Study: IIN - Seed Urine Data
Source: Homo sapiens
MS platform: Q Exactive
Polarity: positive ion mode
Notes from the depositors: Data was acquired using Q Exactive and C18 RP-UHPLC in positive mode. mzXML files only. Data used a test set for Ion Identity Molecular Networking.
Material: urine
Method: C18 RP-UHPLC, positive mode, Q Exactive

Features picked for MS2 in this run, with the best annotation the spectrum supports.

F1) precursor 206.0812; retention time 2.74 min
81.070 8
84.960 32
95.086 11
116.997 12
118.065 95 C8H8N+ (C3H4O3 lost)
130.065 65 C9H8N+ (C2H4O3 lost)
132.081 20 C9H10N+ (C2H2O3 lost)
135.008 14
144.081 16 C10H10N+ (CH2O3 lost)
144.992 12
146.060 72 C9H8NO+ (C2H4O2 lost)
147.080 12
160.076 95 C10H10NO+ (CH2O2 lost)
161.096 8
163.003 42
170.060 40 C11H8NO+ (2 H2O lost)
188.071 100 C11H10NO2+ (H2O lost)
206.081 49 C11H12NO3+ precursor
Result: [M+H]+ of C11H11NO3. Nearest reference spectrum Indolelactic acid, O=C(O)C(O)Cc1c[nH]c2ccccc12; the fit is partial, so an isomer is as likely.

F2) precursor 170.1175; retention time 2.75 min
67.055 11 C5H7+
72.045 8 C3H6NO+ (C6H10O lost)
79.054 12 C6H7+ (C3H9NO2 lost)
81.070 29 C6H9+ (C3H7NO2 lost)
95.013 8
95.086 61 C7H11+ (C2H5NO2 lost)
96.089 10
97.065 10 C6H9O+ (C3H7NO lost)
100.039 19 C4H6NO2+ (C5H10 lost)
100.076 9 C5H10NO+ (C4H6O lost)
105.070 11 C8H9+ (CH7NO2 lost)
123.080 100 C8H11O+ (CH5NO lost)
123.117 24
124.084 20
125.060 26 C7H9O2+ (C2H7N lost)
151.075 37
152.080 10
170.117 28 C9H16NO2+ precursor
Result: Ion formula C9H16NO2+; adduct and structure open.

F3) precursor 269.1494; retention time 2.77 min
67.055 3
81.070 14 C6H9+
83.060 12 C4H7N2+
84.044 25 C4H6NO+
95.085 50 C7H11+
101.071 12 C4H9N2O+
123.080 68 C8H11O+
124.084 2
129.066 38 C5H9N2O2+
130.050 100 C5H8NO3+
131.053 2
140.107 18 C8H14NO+
147.076 52 C5H11N2O3+
181.097 2
233.118 3
252.123 6 C13H18NO4+ (NH3 lost)
269.152 12 C13H21N2O4+ precursor
Result: C13H21N2O4+; most likely C13H20N2O4 as [M+H]+. No structure assigned. Class: Carboxylic acids and derivatives.
